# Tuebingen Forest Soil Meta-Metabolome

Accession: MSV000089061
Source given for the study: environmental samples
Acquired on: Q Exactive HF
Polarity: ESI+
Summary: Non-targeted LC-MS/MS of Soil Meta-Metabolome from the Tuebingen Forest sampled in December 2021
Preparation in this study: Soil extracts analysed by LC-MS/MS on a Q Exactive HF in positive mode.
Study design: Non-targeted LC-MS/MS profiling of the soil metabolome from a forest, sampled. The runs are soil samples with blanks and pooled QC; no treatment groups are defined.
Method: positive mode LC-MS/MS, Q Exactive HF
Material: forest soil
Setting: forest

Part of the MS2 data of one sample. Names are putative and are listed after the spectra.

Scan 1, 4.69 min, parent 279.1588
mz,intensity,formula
81.0705,370,C6H9+
93.0703,264,C7H9+
95.0859,407,C7H11+
99.0444,261,C5H7O2+
105.0703,294,C8H9+
107.0857,351,C8H11+
109.1013,218,C8H13+
119.0857,316,C9H11+
121.1012,344,
131.0855,219,
133.1010,218,
145.1010,305,
147.1168,286,
159.1170,460,
161.0962,218,C11H13O+
171.1170,288,C13H15+
173.1322,999,C13H17+
175.1116,240,C12H15O+
187.1483,198,C14H19+ loss of C2H4O4
189.1270,224,C13H17O+ loss of C3H6O3
197.1332,231,C15H17+ loss of CH6O4
215.1425,429,C15H19O+ loss of CH2O2 + H2O
217.1222,481,C14H17O2+ loss of C2H6O2
219.1377,335,C14H19O2+ loss of C2H4O2
233.1535,429,C15H21O2+ loss of CH2O2
253.0853,195,
261.1483,400,C16H21O3+ loss of H2O
279.1580,266,C16H23O4+ precursor
Scan 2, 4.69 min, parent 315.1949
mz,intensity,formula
74.0970,482,
81.0704,390,C6H9+
85.0653,403,C5H9O+
95.0860,399,C7H11+
107.0859,521,C8H11+
109.1016,515,C8H13+
119.0855,425,C9H11+
121.1015,344,
131.0857,327,
133.1014,373,
145.1010,524,
147.0804,625,
149.0960,434,
157.1013,386,C12H13+
163.1114,324,C11H15O+
171.1162,354,C13H15+
183.1168,348,C14H15+
187.1116,674,C13H15O+
199.1116,334,C14H15O+
213.0916,416,C14H13O2+
213.1273,350,C15H17O+
227.1434,488,C16H19O+ loss of C4H8O2
269.1532,446,C18H21O2+ loss of C2H6O
269.1889,517,
271.1683,496,
281.1527,440,
299.1635,381,
315.1949,999,C20H27O3+ precursor
Scan 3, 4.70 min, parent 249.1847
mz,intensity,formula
81.0704,311,C6H9+
85.0653,177,C5H9O+
93.0703,316,C7H9+
95.0859,326,C7H11+
105.0702,293,C8H9+
107.0859,276,C8H11+
109.0652,192,C7H9O+
109.1014,242,C8H13+
119.0857,292,C9H11+
121.1013,575,
123.0806,999,C8H11O+
131.0856,218,
133.1014,258,
145.1014,303,
147.1165,225,
149.0966,183,
157.1013,205,
159.1166,271,
161.1327,232,C12H17+ loss of C4H8O2
173.1324,360,C13H17+ loss of C3H8O2
175.1117,175,C12H15O+ loss of C4H10O
187.1483,204,C14H19+ loss of C2H6O2
203.1430,330,C14H19O+ loss of C2H6O
205.1215,214,
231.1374,185,
231.1749,227,C16H23O+ loss of H2O
233.1544,284,C15H21O2+ loss of CH4
249.1846,581,C16H25O2+ precursor
Scan 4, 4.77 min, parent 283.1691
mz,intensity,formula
59.0498,305,C3H7O+
74.0971,162,
81.0705,154,C6H9+
85.0653,966,C5H9O+
95.0859,231,C7H11+
105.0700,179,C8H9+
107.0859,190,C8H11+
119.0858,148,C9H11+
131.0858,167,
145.1012,146,
149.0962,149,
157.1010,138,C12H13+
169.1011,185,C13H13+
183.1168,204,C14H15+
195.1171,168,C15H15+ loss of C4H8O2
197.0975,166,
197.1320,255,C15H17+ loss of C4H6O2
199.1115,148,C14H15O+ loss of C5H8O
201.1272,151,C14H17O+ loss of C5H6O
211.1122,142,C15H15O+ loss of C4H8O
213.0913,152,C14H13O2+ loss of C5H10
225.1272,563,C16H17O+ loss of C3H6O
239.1790,274,C18H23+ loss of CO2
253.0488,290,
265.1585,174,C19H21O+ loss of H2O
267.1739,140,
270.0523,373,
283.1691,999,C19H23O2+ precursor
Scan 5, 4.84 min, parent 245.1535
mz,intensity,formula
81.0705,196,C6H9+
93.0703,270,C7H9+
95.0859,230,C7H11+
105.0702,284,C8H9+
107.0858,263,C8H11+
119.0857,289,C9H11+
129.0700,192,C10H9+
131.0856,367,
133.1012,162,
143.0855,445,C11H11+
145.1012,403,
147.0801,182,
157.1013,332,C12H13+ loss of C4H8O2
159.1167,260,
171.1169,260,C13H15+ loss of C3H6O2
173.0962,226,C12H13O+ loss of C4H8O
173.1328,270,C13H17+ loss of C3H4O2
175.0753,217,C11H11O2+ loss of C5H10
185.1324,343,C14H17+ loss of C2H4O2
187.1115,186,C13H15O+ loss of C3H6O
189.0916,162,C12H13O2+ loss of C4H8
199.1481,868,C15H19+ loss of CH2O2
200.1514,159,
201.1275,336,C14H17O+ loss of C2H4O
201.1633,236,C15H21+ loss of CO2
217.1586,217,C15H21O+ loss of CO
227.1423,242,
245.1527,999,C16H21O2+ precursor
Scan 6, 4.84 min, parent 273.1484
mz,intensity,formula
81.0705,94,C6H9+
95.0859,111,C7H11+
105.0702,94,C8H9+
107.0856,83,C8H11+
109.1014,86,C8H13+
119.0858,88,C9H11+
131.0855,85,
143.0855,102,C11H11+
145.1013,112,
147.0807,101,
157.1013,103,C12H13+
159.1167,94,
171.0803,93,C12H11O+
171.1170,131,C13H15+
173.0959,93,C12H13O+
173.1319,71,C13H17+
183.1165,100,C14H15+ loss of C3H6O3
185.1325,75,C14H17+ loss of C3H4O3
187.1119,71,C13H15O+ loss of C4H6O2
199.1481,86,C15H19+ loss of C2H2O3
209.1318,99,
227.1430,999,C16H19O+ loss of CH2O2
227.1784,77,
228.1467,185,
229.0964,129,
229.1223,89,C15H17O2+ loss of C2H4O
229.1593,105,C16H21O+ loss of CO2
273.1482,118,C17H21O3+ precursor
Scan 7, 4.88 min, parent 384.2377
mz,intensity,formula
57.0706,87,C4H9+
71.0497,39,
74.0970,999,
75.1002,42,
81.0703,50,C6H9+
93.0702,44,C7H9+
95.0861,64,C7H11+
105.0704,42,C8H9+
107.0859,93,C8H11+
109.0651,43,C7H9O+
119.0857,59,C9H11+
121.1013,58,
133.1015,66,
135.0805,47,C9H11O+
137.0598,47,C8H9O2+
145.1013,53,
147.0439,117,C9H7O2+
147.0805,44,
147.1174,44,
149.0963,44,
159.1170,44,
167.1069,81,C10H15O2+
171.1174,39,
175.1122,45,C12H15O+
183.1171,45,C14H15+
267.1742,49,C19H23O+
285.1856,58,C19H25O2+ loss of CH9NO4
303.1953,50,C19H27O3+ loss of CH7NO3
Scan 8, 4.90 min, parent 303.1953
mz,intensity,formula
74.0969,170,
81.0705,230,C6H9+
93.0704,207,C7H9+
95.0859,242,C7H11+
105.0703,200,C8H9+
107.0859,312,C8H11+
109.1015,298,C8H13+
119.0858,208,C9H11+
120.0558,929,
121.1013,272,
133.1014,173,
135.0804,164,C9H11O+
145.1015,178,
149.0961,190,
159.1168,175,
161.0963,201,C11H13O+
171.1164,190,C13H15+
175.1119,200,C12H15O+
177.0546,999,C10H9O3+
189.0550,224,C11H9O3+
203.0701,204,C12H11O3+
213.1276,179,C15H17O+ loss of C4H10O2
241.1585,187,C17H21O+ loss of C2H6O2
259.1328,247,C16H19O3+ loss of C3H8
259.1689,227,C17H23O2+ loss of C2H4O
285.1835,240,
286.1545,191,
303.1953,290,C19H27O3+ precursor
Scan 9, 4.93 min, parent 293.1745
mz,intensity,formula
81.0704,124,C6H9+
83.0497,92,C5H7O+
93.0702,98,C7H9+
95.0859,228,C7H11+
97.0652,121,C6H9O+
105.0701,111,C8H9+
107.0495,129,C7H7O+
107.0858,137,C8H11+
109.1014,204,C8H13+
119.0857,113,C9H11+
121.1014,97,
123.0807,139,C8H11O+
123.1169,104,C9H15+
131.0854,87,
133.1011,115,
145.1012,113,
147.0804,101,
159.1166,171,
171.1168,182,C13H15+
173.0961,163,C12H13O+
201.1635,191,C15H21+ loss of C2H4O4
211.1481,146,C16H19+ loss of CH6O4
219.1745,129,C15H23O+ loss of C2H2O3
229.1585,602,C16H21O+ loss of CH2O2 + H2O
230.1617,111,
247.1691,999,C16H23O2+ loss of CH2O2
248.1723,183,
275.1634,110,
Scan 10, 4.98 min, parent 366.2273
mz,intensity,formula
57.0706,107,C4H9+
74.0970,999,
75.1005,57,
81.0704,75,C6H9+
95.0861,82,C7H11+
105.0702,59,C8H9+
107.0858,151,C8H11+
109.1016,76,C8H13+
121.0649,58,C8H9O+
121.1014,91,
133.1014,54,
135.0806,71,C9H11O+
145.1012,70,
147.0806,120,
149.0964,63,
159.1167,95,
161.0960,74,C11H13O+
167.1066,117,C10H15O2+
225.1638,81,C17H21+
233.1170,202,C14H17O3+
243.1742,173,C17H23O+
277.1794,70,C17H25O3+ loss of C3H7NO2
285.1839,111,
289.1797,788,C18H25O3+ loss of C2H7NO2
290.1827,213,
303.1949,181,
319.1901,57,C19H27O4+ loss of CH5NO
321.2074,82,C19H29O4+ loss of CH3NO
Scan 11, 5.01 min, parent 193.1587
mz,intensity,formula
67.0548,84,C5H7+
71.0496,86,C4H7O+
79.0548,77,C6H7+
81.0702,103,C6H9+
93.0703,394,C7H9+
95.0859,413,C7H11+ loss of C6H10O
105.0702,128,C8H9+ loss of C5H12O
107.0857,166,C8H11+ loss of C5H10O
109.0648,82,C7H9O+ loss of C6H12
109.1014,201,C8H13+ loss of C5H8O
119.0857,454,C9H11+ loss of C4H10O
121.1010,97,
131.0855,78,
133.1013,192,
135.0439,215,
135.0808,88,C9H11O+ loss of C4H10
135.1168,270,C10H15+ loss of C3H6O
137.0961,999,C9H13O+ loss of C4H8
138.0994,98,
141.9701,187,
147.1166,167,
151.1119,98,C10H15O+ loss of C3H6
152.0708,95,
159.1168,246,
170.9729,141,
175.1482,145,C13H19+ loss of H2O
177.1273,84,C12H17O+ loss of CH4
193.1586,725,C13H21O+ precursor
Scan 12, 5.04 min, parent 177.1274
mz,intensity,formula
67.0549,99,C5H7+
71.0496,70,C4H7O+
81.0704,111,C6H9+ loss of C6H8O
91.0547,128,C7H7+ loss of C5H10O
93.0704,242,C7H9+ loss of C5H8O
95.0496,116,C6H7O+ loss of C6H10
95.0859,951,C7H11+ loss of C5H6O
96.0893,82,
105.0702,222,C8H9+ loss of C4H8O
107.0859,155,C8H11+ loss of C4H6O
109.0651,122,C7H9O+ loss of C5H8
117.0701,104,C9H9+ loss of C3H8O
119.0496,76,C8H7O+ loss of C4H10
119.0857,416,C9H11+ loss of C3H6O
121.0651,129,C8H9O+ loss of C4H8
121.1014,87,
128.9509,109,
131.0856,241,
133.1013,254,
135.1169,131,C10H15+ loss of C2H2O
144.0937,79,
146.9616,62,
147.0441,156,
159.1168,999,
160.1202,139,
161.0957,62,C11H13O+ loss of CH4
174.9849,76,
177.1274,452,C12H17O+ precursor
Scan 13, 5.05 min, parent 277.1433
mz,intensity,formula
69.0704,156,C5H9+
81.0702,218,C6H9+
93.0704,198,C7H9+
95.0858,312,C7H11+
105.0703,251,C8H9+
107.0858,273,C8H11+
109.0652,224,C7H9O+
109.1015,275,C8H13+
119.0856,264,C9H11+
121.1013,356,
123.0805,255,C8H11O+
131.0856,224,
133.1011,215,
145.1013,210,
157.1007,152,C12H13+
159.1168,263,
171.1162,263,C13H15+
173.1324,272,C13H17+
185.1329,197,C14H17+ loss of C2H4O4
187.1481,160,C14H19+ loss of C2H2O4
197.1326,180,C15H17+ loss of CH4O4
203.1429,158,C14H19O+ loss of C2H2O3
213.1273,188,C15H17O+ loss of CH2O2 + H2O
215.1430,286,C15H19O+ loss of CH2O3
231.1380,506,C15H19O2+ loss of CH2O2
231.1743,205,
233.1537,255,C15H21O2+ loss of CO2
277.1430,999,C16H21O4+ precursor
Scan 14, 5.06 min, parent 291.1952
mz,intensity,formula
67.0549,283,C5H7+
69.0706,179,C5H9+
71.0497,693,C4H7O+
79.0548,339,C6H7+
81.0704,313,C6H9+
91.0546,185,C7H7+
93.0702,393,C7H9+
95.0859,338,C7H11+
105.0702,287,C8H9+
107.0495,195,C7H7O+
107.0859,350,C8H11+
109.1014,182,C8H13+
119.0856,270,C9H11+
121.1013,280,
123.0805,632,C8H11O+
131.0855,252,
145.1010,251,
149.0961,999,
157.1013,207,C12H13+
159.1169,290,
163.1116,285,C11H15O+
175.1118,251,C12H15O+
185.1324,286,C14H17+
203.1430,270,C14H19O+ loss of C4H8O2
229.1586,312,C16H21O+ loss of C2H6O2
245.1530,220,
247.1685,225,
291.1950,375,C18H27O3+ precursor
Scan 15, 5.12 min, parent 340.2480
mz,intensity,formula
57.0706,100,C4H9+
74.0970,999,
81.0707,50,C6H9+
93.0705,54,C7H9+
95.0861,52,C7H11+
97.1017,53,C7H13+
103.0544,45,C8H7+
107.0858,78,C8H11+
121.0653,51,C8H9O+
125.0965,49,C8H13O+
131.0492,447,C9H7O+
137.0597,552,C8H9O2+
147.0439,54,C9H7O2+
149.0604,58,C9H9O2+
151.0754,55,C9H11O2+
163.0753,214,C10H11O2+
165.0543,90,C9H9O3+
175.0757,58,C11H11O2+
177.0545,75,C10H9O3+
187.0750,59,C12H11O2+
231.0804,66,
263.1063,129,
265.1572,48,
291.1015,240,
292.1044,52,
295.1322,49,
305.1143,60,
323.1274,110,
Scan 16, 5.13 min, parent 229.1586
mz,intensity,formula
55.0548,24,
67.0548,31,
69.0705,29,
81.0704,34,
83.0861,36,
95.0860,65,C7H11+
107.0494,116,C7H7O+
109.1014,90,C8H13+
119.0858,35,
121.0650,26,
131.0856,34,
133.0648,149,C9H9O+ loss of C7H12
134.0682,22,
143.0856,31,
145.0649,44,C10H9O+ loss of C6H12
145.1012,32,
147.0804,999,
148.0838,113,
157.1014,22,
159.0804,552,C11H11O+ loss of C5H10
160.0838,73,
171.1167,58,C13H15+ loss of C3H6O
173.0961,77,C12H13O+ loss of C4H8
185.1323,36,
187.1117,24,
229.1588,83,C16H21O+ precursor
Scan 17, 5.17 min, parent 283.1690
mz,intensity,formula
59.0498,291,C3H7O+
74.0970,268,
81.0703,157,C6H9+
85.0653,999,C5H9O+
95.0858,155,C7H11+
107.0857,162,C8H11+
109.1015,117,C8H13+
131.0854,164,
147.0806,125,
149.0963,131,
155.0855,283,C12H11+
157.1013,125,C12H13+
159.1167,120,
169.1007,134,C13H13+
171.0803,199,C12H11O+
171.1160,113,
181.1014,138,C14H13+
183.1167,170,C14H15+
195.1167,228,C15H15+ loss of C4H8O2
197.1322,232,C15H17+ loss of C4H6O2
199.1114,178,C14H15O+ loss of C5H8O
207.1170,147,C16H15+ loss of C3H8O2
223.1478,151,C17H19+ loss of C2H4O2
225.1270,340,C16H17O+ loss of C3H6O
227.1428,265,C16H19O+ loss of C3H4O
239.1790,206,C18H23+ loss of CO2
265.1589,186,C19H21O+ loss of H2O
283.1690,341,C19H23O2+ precursor
Scan 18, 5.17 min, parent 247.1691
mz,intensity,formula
81.0704,220,C6H9+
93.0703,250,C7H9+
95.0859,263,C7H11+
105.0701,287,C8H9+
107.0494,190,C7H7O+
107.0856,228,C8H11+
109.0650,293,C7H9O+
109.1014,197,C8H13+
119.0856,249,C9H11+
121.0651,213,C8H9O+
123.0805,669,C8H11O+
131.0855,219,
133.1012,184,
137.0596,583,C8H9O2+
145.1013,233,
147.0803,366,
159.0805,218,C11H11O+ loss of C5H12O
159.1168,263,
161.0963,178,C11H13O+ loss of C5H10O
173.0959,425,C12H13O+ loss of C4H10O
187.1118,188,C13H15O+ loss of C3H8O
189.1275,267,C13H17O+ loss of C3H6O
201.1635,186,C15H21+ loss of CH2O2
203.1426,249,C14H19O+ loss of C2H4O
229.1221,197,
229.1587,472,C16H21O+ loss of H2O
231.1384,175,C15H19O2+ loss of CH4
247.1686,999,C16H23O2+ precursor
Scan 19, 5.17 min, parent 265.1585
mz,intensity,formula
81.0704,169,C6H9+
93.0702,131,C7H9+
95.0860,288,C7H11+
105.0701,121,C8H9+
107.0859,161,C8H11+
109.1013,119,C8H13+
119.0858,170,C9H11+
121.1014,130,
133.1011,125,
145.1009,123,
147.1171,114,
159.1170,119,
173.1325,221,C13H17+ loss of C6H4O
183.1170,109,C14H15+ loss of C5H6O
195.1169,999,C15H15+ loss of C4H6O
196.1200,161,
201.1275,256,C14H17O+ loss of C5H4
203.1435,113,
207.1180,134,C16H15+ loss of C3H6O
211.1115,107,C15H15O+ loss of C4H6
219.1376,260,
221.1317,155,
223.1473,129,
225.1267,118,
232.1238,123,
247.1471,128,
250.1338,135,
265.1561,402,C19H21O+ precursor
Scan 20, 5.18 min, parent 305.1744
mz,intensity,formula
81.0705,394,C6H9+
93.0703,384,C7H9+
95.0860,381,C7H11+
105.0702,357,C8H9+
107.0858,738,C8H11+
109.1015,396,C8H13+
119.0856,412,C9H11+
121.1011,435,
131.0856,258,
133.1014,304,
145.1011,373,
147.1167,274,
149.0960,279,
157.1011,336,C12H13+
159.1167,439,
167.1065,301,C10H15O2+
171.1167,334,C13H15+
173.1324,511,C13H17+
175.1118,324,C12H15O+
177.0545,999,C10H9O3+
189.0913,282,C12H13O2+
197.1321,262,C15H17+
215.1432,472,C15H19O+ loss of C3H6O3
217.1585,276,C15H21O+ loss of C3H4O3
259.1683,317,
261.1479,279,
287.1621,279,
305.1729,410,C18H25O4+ precursor
Scan 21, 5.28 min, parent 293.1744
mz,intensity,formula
81.0704,124,C6H9+
93.0704,158,C7H9+
95.0859,158,C7H11+
97.0651,100,C6H9O+
105.0338,999,C7H5O+
105.0703,116,C8H9+
107.0495,123,C7H7O+
107.0859,150,C8H11+
109.1013,114,C8H13+
119.0858,148,C9H11+
121.1013,364,
131.0854,119,
133.1011,110,
145.1010,126,
147.1169,108,
159.1167,187,
161.1327,98,C12H17+
173.1322,157,C13H17+
187.1480,154,C14H19+
189.1275,94,C13H17O+
201.1637,148,C15H21+ loss of C2H4O4
205.1586,267,C14H21O+ loss of C3H4O3
217.2613,96,
229.1585,148,C16H21O+ loss of CH2O2 + H2O
231.1374,97,C15H19O2+ loss of C2H6O2
247.1694,276,C16H23O2+ loss of CH2O2
275.1644,123,C17H23O3+ loss of H2O
293.1745,743,C17H25O4+ precursor
Scan 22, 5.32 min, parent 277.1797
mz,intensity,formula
81.0705,363,C6H9+
93.0702,275,C7H9+
95.0859,420,C7H11+
97.0651,341,C6H9O+
105.0702,332,C8H9+
107.0493,215,C7H7O+
107.0857,402,C8H11+
109.1012,216,C8H13+
119.0857,271,C9H11+
121.1013,323,
123.0440,244,C7H7O2+
131.0854,213,
133.1011,303,
137.0962,283,C9H13O+
139.0753,193,C8H11O2+
145.1010,254,
149.0960,210,
157.1013,210,C12H13+
159.1167,337,
161.1321,197,C12H17+
173.1323,304,C13H17+
187.1481,240,C14H19+ loss of C3H6O3
213.1630,235,
215.1431,370,C15H19O+ loss of C2H6O2
231.1741,220,C16H23O+ loss of CH2O2
233.1535,999,C15H21O2+ loss of C2H4O
259.1692,206,C17H23O2+ loss of H2O
277.1789,311,C17H25O3+ precursor

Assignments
1 (279.1588): Likely formula C16H22O4 ([M+H]+, ion C16H23O4+). Confidence 0.84.
2 (315.1949): The ion is C20H27O3+. Confidence 0.98.
3 (249.1847): Likely formula C16H24O2 ([M+H]+, ion C16H25O2+). Confidence 0.84.
4 (283.1691): The ion is C19H23O2+. Confidence 1.00.
5 (245.1535): The ion is C16H21O2+.
6 (273.1484): The ion is C17H21O3+.
7 (384.2377): The ion is C20H34NO6+. Confidence 0.98.
8 (303.1953): The ion is C19H27O3+.
9 (293.1745): Likely formula C17H24O4 ([M+H]+, ion C17H25O4+).
Structure candidates for C17H24O4 [M+H]+, most likely first: 0.40 Aquilarabietic acid K, CC1(C(=O)O)CCCC2(C)C3CCC(=O)CC3C(=O)CC12; 0.06 CC1(C(=O)O)CCCC2(C)C1CCC13OC1C(=O)CCC23; 0.05 CC1(C(=O)O)CCCC2(C)C1CCC1=CC(=O)CCC12O; 0.49 other
10 (366.2273): The ion is C20H32NO5+. Confidence 0.99.
11 (193.1587): The ion is C13H21O+.
12 (177.1274): The ion is C12H17O+. Confidence 1.00.
13 (277.1433): The ion is C16H21O4+.
14 (291.1952): The ion is C18H27O3+. Confidence 1.00.
15 (340.2480): The ion is C19H34NO4+. Confidence 1.00.
16 (229.1586): The ion is C16H21O+.
17 (283.1690): The ion is C19H23O2+.
18 (247.1691): The ion is C16H23O2+.
19 (265.1585): The ion is C19H21O+. Another ion of the same compound would help confirm this.
20 (305.1744): The ion is C18H25O4+. Confidence 1.00.
21 (293.1744): Likely formula C17H24O4 ([M+H]+, ion C17H25O4+).
22 (277.1797): The ion is C17H25O3+.
